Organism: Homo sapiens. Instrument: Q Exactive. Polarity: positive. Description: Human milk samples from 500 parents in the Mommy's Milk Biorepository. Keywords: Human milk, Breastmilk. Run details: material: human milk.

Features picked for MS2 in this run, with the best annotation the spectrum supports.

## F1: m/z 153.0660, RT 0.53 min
Major (over 15%): 80.0497 [C5H6N+ (C2H3NO2 lost)] 108.0445 [C6H6NO+ (CH3NO lost)] 125.0711 [C6H9N2O+ (CO lost)] 126.0551 [C6H8NO2+ (HCN lost)] 136.0758. Minor (up to 15%): 58.0656 59.0735 68.0499 [C4H6N+ (C3H3NO2 lost)] 81.0338 [C5H5O+ (C2H4N2O lost)] 95.0493 107.0605 [C6H7N2+ (CH2O2 lost)] 108.0809 109.0285 [C6H5O2+ (CH4N2 lost)] 109.0479 130.0170 135.0555 135.0918 153.0660 [C7H9N2O2+ precursor].
Annotation?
Likely formula C7H8N2O2 ([M+H]+, ion C7H9N2O2+).

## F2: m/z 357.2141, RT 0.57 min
Major (over 15%): 84.0810 [C5H10N+] 129.1023 [C6H13N2O+] 240.1347 [C11H18N3O3+ (C5H11NO2 lost)] 357.2119 [C16H29N4O5+ precursor]. Minor (up to 15%): 72.0811 [C4H10N+] 77.9775 95.0855 [C7H11+] 130.1058 170.9218 222.1240 [C11H16N3O2+ (C5H13NO3 lost)] 258.1458 [C11H20N3O4+ (C5H9NO lost)].
What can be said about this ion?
Ion formula C16H29N4O5+; adduct and structure open.
Candidates, with the chance of each: Glu-Lys-Val, CC(C)C(NC(=O)C(CCCCN)NC(=O)C(N)CCC(=O)O)C(=O)O as [M+H-H2O]+ (17%); CC(C)C(NC(=O)C(CCCCN)NC(=O)C1CCC(=O)N1)C(=O)O as [M+H]+ (in silico) (11%); something else (72%)

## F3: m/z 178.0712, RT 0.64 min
Major (over 15%): 69.0339 [C4H5O+ (C2H7NO4 lost)] 73.0288 [C3H5O2+ (C3H7NO3 lost)] 81.0336 [C5H5O+ (CH7NO4 lost)] 85.0286 [C4H5O2+ (C2H7NO3 lost)] 96.0445 [C5H6NO+ (CH6O4 lost)] 97.0286 [C5H5O2+ (CH7NO3 lost)] 99.0442 [C5H7O2+ (CH5NO3 lost)] 111.0441 117.0547 [C5H9O3+ (CH3NO2 lost)] 127.0390 145.0496. Minor (up to 15%): 61.0289 [C2H5O2+ (C4H7NO3 lost)] 88.0217 91.0389 [C3H7O3+ (C3H5NO2 lost)] 134.0602 150.0914 151.0865 161.0710.
Best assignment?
Ion formula C6H12NO5+; adduct and structure open.
Candidates for C6H13NO6 [M+H-H2O]+, with the chance of each: 2-aminooxy-6-(hydroxymethyl)oxane-3,4,5-triol, NOC1OC(CO)C(O)C(O)C1O (27%); 4-aminooxy-6-(hydroxymethyl)oxane-2,3,5-triol, NOC1C(O)C(O)OC(CO)C1O (5%); 6-(aminooxymethyl)oxane-2,3,4,5-tetrol, NOCC1OC(O)C(O)C(O)C1O (4%); something else (64%)

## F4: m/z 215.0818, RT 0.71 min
Major (over 15%): 80.0497 [C5H6N+ (C7H5NO2 lost)] 81.0337 [C5H5O+ (C7H6N2O lost)] 155.0706 175.0869 188.0708 [C11H10NO2+ (HCN lost)] 215.0819 [C12H11N2O2+ precursor]. Minor (up to 15%): 82.0652 84.9598 95.0857 111.0443 [C6H7O2+ (C6H4N2 lost)] 113.0596 137.0710 173.0812 181.1220 186.0794 187.0863 [C11H11N2O+ (CO lost)] 189.1024 199.0866.
Identity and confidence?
Ion formula C12H11N2O2+; adduct and structure open.

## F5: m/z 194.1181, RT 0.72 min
Major (over 15%): 70.0655 [C4H8N+ (C7H8O2 lost)] 98.0601 [C5H8NO+ (C6H8O lost)] 120.0445 [C7H6NO+ (C4H10O lost)] 135.0442 [C8H7O2+ (C3H9N lost)] 194.1177 [C11H16NO2+ precursor]. Minor (up to 15%): 58.0656 [C3H8N+ (C8H8O2 lost)] 80.0498 [C5H6N+ (C6H10O2 lost)] 81.0339 [C5H5O+ (C6H11NO lost)] 89.0599 121.0289 [C7H5O2+ (C4H11N lost)] 126.0550 [C6H8NO2+ (C5H8 lost)] 131.9512 138.0663 148.0757 [C9H10NO+ (C2H6O lost)] 149.0600 [C9H9O2+ (C2H7N lost)] 149.0712 150.0915 [C9H12NO+ (C2H4O lost)] 176.0705.
What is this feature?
Ion formula C11H16NO2+; adduct and structure open.
Candidates for C11H15NO2 [M+H]+, with the chance of each: Butyl 4-aminobenzoate, CCCCOC(=O)c1ccc(N)cc1 (27%); Butyl anthranilate, CCCCOC(=O)c1ccccc1N (6%); Isobutyl anthranilate, CC(C)COC(=O)c1ccccc1N (5%); something else (62%)

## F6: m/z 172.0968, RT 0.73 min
Major (over 15%): 67.0547 [C5H7+ (C3H7NO3 lost)] 100.1122 [C6H14N+ (C2O3 lost)] 109.1013 126.0551 [C6H8NO2+ (C2H6O lost)] 127.0391 [C6H7O3+ (C2H7N lost)] 130.9664 138.0551 [C7H8NO2+ (CH6O lost)] 148.9772 172.0970 [C8H14NO3+ precursor]. Minor (up to 15%): 81.0701 [C6H9+ (C2H5NO3 lost)] 84.9599 98.0602 [C5H8NO+ (C3H6O2 lost)] 98.9842 111.0441 [C6H7O2+ (C2H7NO lost)] 126.0914 [C7H12NO+ (CH2O2 lost)] 128.1434 144.0656 [C6H10NO3+ (C2H4 lost)] 149.9406.
Which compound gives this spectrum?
Ion formula C8H14NO3+; adduct and structure open.

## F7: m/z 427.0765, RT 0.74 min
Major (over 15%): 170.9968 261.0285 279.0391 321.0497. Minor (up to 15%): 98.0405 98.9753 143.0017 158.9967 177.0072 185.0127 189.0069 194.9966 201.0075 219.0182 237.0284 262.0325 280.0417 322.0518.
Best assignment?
No annotation.

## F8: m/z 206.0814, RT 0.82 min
Major (over 15%): 80.0498 [C5H6N+ (C6H6O3 lost)] 81.0338 [C5H5O+ (C6H7NO2 lost)] 146.0602 [C9H8NO+ (C2H4O2 lost)] 160.0761 [C10H10NO+ (CH2O2 lost)] 188.0709 [C11H10NO2+ (H2O lost)] 190.0863 206.0814 [C11H12NO3+ precursor]. Minor (up to 15%): 85.0287 [C4H5O2+ (C7H7NO lost)] 94.0654 [C6H8N+ (C5H4O3 lost)] 110.0602 [C6H8NO+ (C5H4O2 lost)] 116.0529 146.9819 148.0758 [C9H10NO+ (C2H2O2 lost)] 149.0236 [C8H5O3+ (C3H7N lost)] 161.0594 [C10H9O2+ (CH3NO lost)] 187.0864 189.0662 189.1027.
Identity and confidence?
Ion formula C11H12NO3+; adduct and structure open.

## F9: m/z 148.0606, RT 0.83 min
Major (over 15%): 84.0446 [C4H6NO+ (CH2O2 + H2O lost)] 102.0551 [C4H8NO2+ (CH2O2 lost)] 130.0500 [C5H8NO3+ (H2O lost)]. Minor (up to 15%): 85.0480 108.0447 126.0550 148.0604 [C5H10NO4+ precursor].
Identity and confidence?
C5H9NO4, seen as [M+H]+. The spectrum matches glutamic acid, C(N)(CCC(=O)O)C(=O)O (MSI level 2). Belongs to Organic acids and derivatives > Carboxylic acids and derivatives.

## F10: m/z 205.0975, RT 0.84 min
Major (over 15%): 81.0337 146.0602 [C9H8NO+ (C2H5NO lost)] 188.0708 [C11H10NO2+ (NH3 lost)] 205.0972 [C11H13N2O2+ precursor]. Minor (up to 15%): 80.0498 85.0285 110.0602 118.0654 [C8H8N+ (C3H5NO2 lost)] 138.0550 144.0810 [C10H10N+ (CH3NO2 lost)] 146.9818 147.0632 159.0917 [C10H11N2+ (CH2O2 lost)] 160.0759 [C10H10NO+ (CH3NO lost)] 169.0861 170.0606 [C11H8NO+ (H2O + NH3 lost)] 187.0868 189.0740.
Annotation?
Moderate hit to Tryptophan, NC(Cc1c[nH]c2ccccc12)C(=O)O; C11H12N2O2 as [M+H]+. The formula is firmer than the structure. Could also be O=C(O)CNCc1c[nH]c2ccccc12. (Indoles and derivatives)

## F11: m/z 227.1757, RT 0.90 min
Major (over 15%): 114.0915 [C6H12NO+ (C6H11NO lost)]. Minor (up to 15%): 74.0966 81.0702 83.0857 86.0966 90.9767 92.9164 95.0857 [C7H11+ (C5H12N2O2 lost)] 100.1122 [C6H14N+ (C6H9NO2 lost)] 115.0949 116.0706 [C5H10NO2+ (C7H13N lost)] 156.1086 163.0866 204.0188 209.0923 209.1653 210.1478 227.1757 [C12H23N2O2+ precursor].
What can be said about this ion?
Ion formula C12H23N2O2+; adduct and structure open.

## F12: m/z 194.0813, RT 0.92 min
Major (over 15%): 58.0656 [C3H8N+ (C7H4O3 lost)] 80.0497 [C5H6N+ (C5H6O3 lost)] 89.0598 [C4H9O2+ (C6H3NO lost)] 134.0603 [C8H8NO+ (C2H4O2 lost)] 135.0442 [C8H7O2+ (C2H5NO lost)] 148.0759 [C9H10NO+ (CH2O2 lost)] 176.0708 [C10H10NO2+ (H2O lost)] 177.1025 194.0812 [C10H12NO3+ precursor]. Minor (up to 15%): 81.0337 [C5H5O+ (C5H7NO2 lost)] 85.0287 [C4H5O2+ (C6H7NO lost)] 95.0494 [C6H7O+ (C4H5NO2 lost)] 98.0599 [C5H8NO+ (C5H4O2 lost)] 121.0652 [C8H9O+ (C2H3NO2 lost)] 126.0552 [C6H8NO2+ (C4H4O lost)] 152.0709 [C8H10NO2+ (C2H2O lost)] 166.0863 [C9H12NO2+ (CO lost)] 172.9778.
Best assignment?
Likely formula C10H11NO3 ([M+H]+, ion C10H12NO3+).
Candidates for C10H11NO3 [M+H]+, with the chance of each: N-acetyl-alpha-phenylglycine, CC(=O)NC(C(=O)O)c1ccccc1 (5%); N-acetyldopamine quinone methide, CC(=O)NCC=C1C=CC(=O)C(O)=C1 (4%); N-[(E)-2-(2,5-dihydroxyphenyl)ethenyl]-N-methylformamide, CN(C=O)C=Cc1cc(O)ccc1O (4%); something else (87%)

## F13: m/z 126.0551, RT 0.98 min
Major (over 15%): 84.9599 108.0445 [C6H6NO+ (H2O lost)] 126.0551 [C6H8NO2+ precursor]. Minor (up to 15%): 80.0497 [C5H6N+ (CH2O2 lost)] 81.0337 [C5H5O+ (CH3NO lost)] 102.9703 107.0605 109.0285 [C6H5O2+ (NH3 lost)] 109.0478.
Best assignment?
Likely formula C6H7NO2 ([M+H]+, ion C6H8NO2+). Likely class: Phenols.
Candidates for C6H7NO2 [M+H]+, with the chance of each: 4-aminobenzene-1,3-diol, Nc1ccc(O)cc1O (11%); 4-Aminocatechol, Nc1ccc(O)c(O)c1 (11%); 3-aminobenzene-1,2-diol, Nc1cccc(O)c1O (7%); 2-aminobenzene-1,3-diol, Nc1c(O)cccc1O (5%); aminohydroquinone, Nc1cc(O)ccc1O (4%); something else (62%)

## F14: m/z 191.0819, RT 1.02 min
Major (over 15%): 81.0338 [C5H5O+ (C5H6N2O lost)] 96.0445 [C5H6NO+ (C5H5NO lost)] 108.0444 [C6H6NO+ (C4H5NO lost)] 109.1012 191.0818 [C10H11N2O2+ precursor]. Minor (up to 15%): 67.0546 [C5H7+ (C5H4N2O2 lost)] 98.0601 [C5H8NO+ (C5H3NO lost)] 99.0440 [C5H7O2+ (C5H4N2 lost)] 111.0442 [C6H7O2+ (C4H4N2 lost)] 118.0863 122.0604 [C7H8NO+ (C3H3NO lost)] 133.0650 [C9H9O+ (CH2N2O lost)] 146.0604 [C9H8NO+ (CH3NO lost)] 149.0708 [C8H9N2O+ (C2H2O lost)] 164.0709 [C9H10NO2+ (HCN lost)] 172.0972 173.0716 [C10H9N2O+ (H2O lost)] 181.9077.
Identity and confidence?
Ion formula C10H11N2O2+; adduct and structure open.

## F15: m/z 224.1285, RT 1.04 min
Major (over 15%): 79.0545 [C6H7+ (C6H11NO3 lost)] 93.0700 [C7H9+ (C5H9NO3 lost)] 121.0648 [C8H9O+ (C4H9NO2 lost)] 149.0236 165.0549 [C9H9O3+ (C3H9N lost)] 200.9724 224.1285 [C12H18NO3+ precursor]. Minor (up to 15%): 58.0657 [C3H8N+ (C9H10O3 lost)] 60.0814 [C3H10N+ (C9H8O3 lost)] 75.0444 [C3H7O2+ (C9H11NO lost)] 81.0338 [C5H5O+ (C7H13NO2 lost)] 137.9642 152.0472 [C8H8O3+•] 155.9749 156.9829 177.9564 178.0866 [C10H12NO2+ (C2H6O lost)] 207.1131.
What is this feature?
Ion formula C12H18NO3+; adduct and structure open.

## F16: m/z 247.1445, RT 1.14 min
Major (over 15%): 60.0813 [C3H10N+ protonated trimethylamine] 146.0602 [C9H8NO+ (C5H11NO lost)] 188.0708 [C11H10NO2+ (C3H9N lost)]. Minor (up to 15%): 85.0286 144.0810 [C10H10N+ (C4H9NO2 lost)] 147.0634 189.0741 247.1441 [C14H19N2O2+ precursor].
Best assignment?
Hypaphorine, C14H18N2O2, [M+H]+, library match (level 2). SMILES C(=O)([O-])C(Cc1c[nH]c2ccccc12)[N+](C)(C)C. (Carboxylic acids and derivatives)

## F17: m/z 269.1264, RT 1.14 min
Major (over 15%): 182.0579 [C10H9NNaO+ (C4H9NO lost)] 210.0528 [C11H9NNaO2+ (C3H9N lost)] 269.1259 [C14H18N2NaO2+ precursor]. Minor (up to 15%): 56.9263 66.0984 73.9186 79.8823 125.0374 148.9386 172.9950 183.0612 211.0562 228.0342 267.2298.
What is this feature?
Ion formula C14H18N2NaO2+; adduct and structure open. This ion alone may not settle the call.

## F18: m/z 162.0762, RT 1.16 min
Major (over 15%): 57.0341 [C3H5O+ (C3H7NO3 lost)] 61.0289 [C2H5O2+ (C4H7NO2 lost)] 69.0339 [C4H5O+ (C2H7NO3 lost)] 71.0496 [C4H7O+ (C2H5NO3 lost)] 73.0288 [C3H5O2+ (C3H7NO2 lost)] 74.0604 [C3H8NO+ (C3H4O3 lost)] 84.9599 85.0286 [C4H5O2+ (C2H7NO2 lost)] 91.0391 [C3H7O3+ (C3H5NO lost)] 96.0444 [C5H6NO+ (CH6O3 lost)] 97.0286 [C5H5O2+ (CH7NO2 lost)] 99.0441 [C5H7O2+ (CH5NO2 lost)] 116.0707 [C5H10NO2+ (CH2O2 lost)] 117.0548 [C5H9O3+ (CH3NO lost)] 127.0391 [C6H7O3+ (H2O + NH3 lost)] 134.0812 [C5H12NO3+ (CO lost)] 144.0658 [C6H10NO3+ (H2O lost)] 162.0762 [C6H12NO4+ precursor].
What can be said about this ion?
Precursor ion composition C6H12NO4+; no structure assigned.

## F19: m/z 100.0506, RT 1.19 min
Major (over 15%): 57.0453 [C2H5N2+ (HNCO lost)] 57.0704 58.0738 73.0400 [C2H5N2O+ (HCN lost)] 100.0507 [C3H6N3O+ precursor]. Minor (up to 15%): 55.0548 56.0136 [C2H2NO+ (CH4N2 lost)] 56.9653 59.0497 69.0339 71.0496 72.0560 72.0812 82.0654 83.0242 [C3H3N2O+ (NH3 lost)] 83.0494 88.0043.
Which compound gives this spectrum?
Likely formula C3H5N3O ([M+H]+, ion C3H6N3O+).
Candidates for C3H5N3O [M+H]+, with the chance of each: cyanomethylurea, N#CCNC(N)=O (15%); 5-amino-1H-imidazol-4-ol, Nc1[nH]cnc1O (10%); 4-amino-1,3-dihydroimidazol-2-one, Nc1c[nH]c(=O)[nH]1 (5%); 2-amino-2-cyanoacetamide, N#CC(N)C(N)=O (4%); N=C1OC(=N)C1N (in silico) (4%); something else (62%)

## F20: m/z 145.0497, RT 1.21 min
Major (over 15%): 71.0495 [C4H7O+ (C2H2O3 lost)] 84.9599 85.0286 [C4H5O2+ (C2H4O2 lost)] 98.0602 99.0442 [C5H7O2+ (CH2O2 lost)] 100.1122 127.0391 [C6H7O3+ (H2O lost)] 145.0497 [C6H9O4+ precursor]. Minor (up to 15%): 57.0341 [C3H5O+ (C3H4O3 lost)] 60.0449 69.0339 [C4H5O+ (C2H4O3 lost)] 81.0338 [C5H5O+ (CH2O2 + H2O lost)] 84.0446 97.0285 [C5H5O2+ (CH4O2 lost)] 100.0476 100.0758 109.0284 [C6H5O2+ (2 H2O lost)] 126.0550.
Which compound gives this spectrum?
Ion formula C6H9O4+; adduct and structure open.

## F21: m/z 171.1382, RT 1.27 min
Major (over 15%): 55.0548 [C4H7+ (C6H12O2 lost)] 58.0657 67.0546 [C5H7+ (C5H12O2 lost)] 69.0703 [C5H9+ (C5H10O2 lost)] 71.0495 [C4H7O+ (C6H12O lost)] 83.0858 [C6H11+ (C4H8O2 lost)] 84.9599 93.0700 [C7H9+ (C3H10O2 lost)] 97.0649 [C6H9O+ (C4H10O lost)] 100.1122 107.0857 [C8H11+ (C2H8O2 lost)] 109.1013 [C8H13+ (C2H6O2 lost)] 111.0805 [C7H11O+ (C3H8O lost)] 125.0962 [C8H13O+ (C2H6O lost)] 126.0551 127.0392 130.9666 153.0913.
What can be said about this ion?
Likely formula C10H18O2 ([M+H]+, ion C10H19O2+).

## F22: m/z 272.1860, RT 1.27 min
Major (over 15%): 58.0657 [C3H8N+] 123.1168 [C9H15+ (C5H11NO4 lost)] 272.1859 [C14H26NO4+ precursor]. Minor (up to 15%): 74.0968 [C4H12N+ (C10H14O4 lost)] 81.0701 [C6H9+ (C8H17NO4 lost)] 84.0809 [C5H10N+ (C9H16O4 lost)] 84.9598 95.0858 [C7H11+ (C7H15NO4 lost)] 97.0649 [C6H9O+ (C8H17NO3 lost)] 109.0648 [C7H9O+ (C7H17NO3 lost)] 111.0441 [C6H7O2+ (C8H19NO2 lost)] 125.0961 [C8H13O+ (C6H13NO3 lost)] 140.1434 [C9H18N+ (C5H8O4 lost)] 192.9111 207.0227 228.1635 248.9009 255.1231.
Identity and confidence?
Likely formula C14H25NO4 ([M+H]+, ion C14H26NO4+).
Candidates for C14H25NO4 [M+H]+, with the chance of each: CC1(C)CC(OC(=O)CCCC(=O)O)CC(C)(C)N1 (44%); COC(=O)CCC(=O)OC1CC(C)(C)NC(C)(C)C1 (12%); CC(CC(=O)OC1CC(C)(C)NC(C)(C)C1)C(=O)O (10%); something else (34%)

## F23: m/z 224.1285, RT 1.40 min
Major (over 15%): 93.0698 [C7H9+ (C5H9NO3 lost)] 121.0647 [C8H9O+ (C4H9NO2 lost)] 165.0548 [C9H9O3+ (C3H9N lost)] 177.9564 200.9724 224.1284 [C12H18NO3+ precursor]. Minor (up to 15%): 58.0656 [C3H8N+ (C9H10O3 lost)] 75.0445 [C3H7O2+ (C9H11NO lost)] 79.0544 [C6H7+ (C6H11NO3 lost)] 81.0337 [C5H5O+ (C7H13NO2 lost)] 127.0389 [C6H7O3+ (C6H11N lost)] 149.0234 155.9749 156.9826 177.0547 184.9145 206.0809 207.1016 [C12H15O3+ (NH3 lost)].
What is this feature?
Ion formula C12H18NO3+; adduct and structure open.

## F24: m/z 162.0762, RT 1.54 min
Major (over 15%): 57.0340 [C3H5O+ (C3H7NO3 lost)] 60.0449 [C2H6NO+ (C4H6O3 lost)] 61.0289 [C2H5O2+ (C4H7NO2 lost)] 69.0339 [C4H5O+ (C2H7NO3 lost)] 71.0495 [C4H7O+ (C2H5NO3 lost)] 73.0288 [C3H5O2+ (C3H7NO2 lost)] 74.0604 [C3H8NO+ (C3H4O3 lost)] 84.9599 85.0286 [C4H5O2+ (C2H7NO2 lost)] 91.0390 [C3H7O3+ (C3H5NO lost)] 97.0285 [C5H5O2+ (CH7NO2 lost)] 98.0600 [C5H8NO+ (CH2O2 + H2O lost)] 99.0442 [C5H7O2+ (CH5NO2 lost)] 116.0707 [C5H10NO2+ (CH2O2 lost)] 117.0547 [C5H9O3+ (CH3NO lost)] 134.0813 [C5H12NO3+ (CO lost)] 144.0657 [C6H10NO3+ (H2O lost)] 162.0761 [C6H12NO4+ precursor].
Annotation?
Ion formula C6H12NO4+; adduct and structure open.

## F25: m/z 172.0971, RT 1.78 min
Major (over 15%): 67.0547 [C5H7+ (C3H7NO3 lost)] 84.9599 100.1122 [C6H14N+ (C2O3 lost)] 109.1013 111.0443 [C6H7O2+ (C2H7NO lost)] 126.0551 [C6H8NO2+ (C2H6O lost)] 127.0391 [C6H7O3+ (C2H7N lost)] 128.1434 130.9666 138.0551 [C7H8NO2+ (CH6O lost)] 148.9772 172.0971 [C8H14NO3+ precursor]. Minor (up to 15%): 72.0448 [C3H6NO+ (C5H8O2 lost)] 72.0811 [C4H10N+ (C4H4O3 lost)] 98.0600 [C5H8NO+ (C3H6O2 lost)] 112.0759 [C6H10NO+ (C2H4O2 lost)] 142.1466 154.0865 [C8H12NO2+ (H2O lost)].
Annotation?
Ion formula C8H14NO3+; adduct and structure open.

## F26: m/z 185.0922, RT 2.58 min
Major (over 15%): 72.0811 [C4H10N+ (C4H3NO3 lost)] 73.0844 84.9598 98.0965 [C6H12N+ (C2HNO3 lost)] 107.0603 [C6H7N2+ (C2H6O3 lost)] 109.0648 [C7H9O+ (CH4N2O2 lost)] 114.9563 117.9799 121.0761 [C7H9N2+ (CH2O2 + H2O lost)] 126.0551 [C6H8NO2+ (C2H5NO lost)] 143.9971 149.0711 [C8H9N2O+ (2 H2O lost)] 167.0814 [C8H11N2O2+ (H2O lost)] 185.0923 [C8H13N2O3+ precursor]. Minor (up to 15%): 116.9720 123.0804 137.0711 [C7H9N2O+ (CH4O2 lost)] 144.0653 [C6H10NO3+ (C2H3N lost)].
Annotation?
Ion formula C8H13N2O3+; adduct and structure open.
Candidates for C8H12N2O3 [M+H]+, with the chance of each: 4-pyrazin-2-ylbutane-1,2,3-triol, OCC(O)C(O)Cc1cnccn1 (14%); something else (86%)

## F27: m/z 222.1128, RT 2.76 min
Major (over 15%): 58.0656 [C3H8N+ (C9H8O3 lost)] 81.0337 [C5H5O+ (C7H11NO2 lost)] 91.0544 [C7H7+ (C5H9NO3 lost)] 93.0699 [C7H9+ (C5H7NO3 lost)] 119.0491 [C8H7O+ (C4H9NO2 lost)] 149.0234 [C8H5O3+ (C4H11N lost)] 165.0547 [C9H9O3+ (C3H7N lost)] 178.1229 [C11H16NO+ (CO2 lost)] 222.1130 [C12H16NO3+ precursor]. Minor (up to 15%): 60.0813 [C3H10N+ (C9H6O3 lost)] 121.0648 [C8H9O+ (C4H7NO2 lost)] 135.0437 [C8H7O2+ (C4H9NO lost)] 163.0750 [C10H11O2+ (C2H5NO lost)] 177.9563 179.1256 182.8125 204.0660 217.8740.
Best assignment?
Ion formula C12H16NO3+; adduct and structure open.

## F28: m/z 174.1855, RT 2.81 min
Major (over 15%): 80.0497 100.1121 [C6H14N+ (C4H10O lost)] 128.1434 [C8H18N+ (C2H6O lost)] 174.1854 [C10H24NO+ precursor]. Minor (up to 15%): 57.0705 [C4H9+ (C6H15NO lost)] 58.0655 [C3H8N+ (C7H16O lost)] 62.0605 [C2H8NO+ (C8H16 lost)] 72.0812 [C4H10N+ (C6H14O lost)] 81.0337 108.0446 111.0442 115.0756 125.0026 128.0704 128.1069 130.0395 139.0760 156.1022.
Annotation?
Likely formula C10H23NO ([M+H]+, ion C10H24NO+).

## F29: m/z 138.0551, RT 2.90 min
Major (over 15%): 67.0547 [C5H7+ (C2HNO2 lost)] 74.0967 81.0701 82.0653 [C5H8N+ (C2O2 lost)] 83.0494 [C5H7O+ (C2HNO lost)] 94.0653 [C6H8N+ (CO2 lost)] 95.0493 [C6H7O+ (HNCO lost)] 96.0445 [C5H6NO+ (C2H2O lost)] 109.0761 110.0602 [C6H8NO+ (CO lost)] 111.9683 121.0762 122.0602 138.0551 [C7H8NO2+ precursor]. Minor (up to 15%): 95.0856 97.0762 111.0918 120.0444 [C7H6NO+ (H2O lost)].
What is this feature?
Ion formula C7H8NO2+; adduct and structure open.
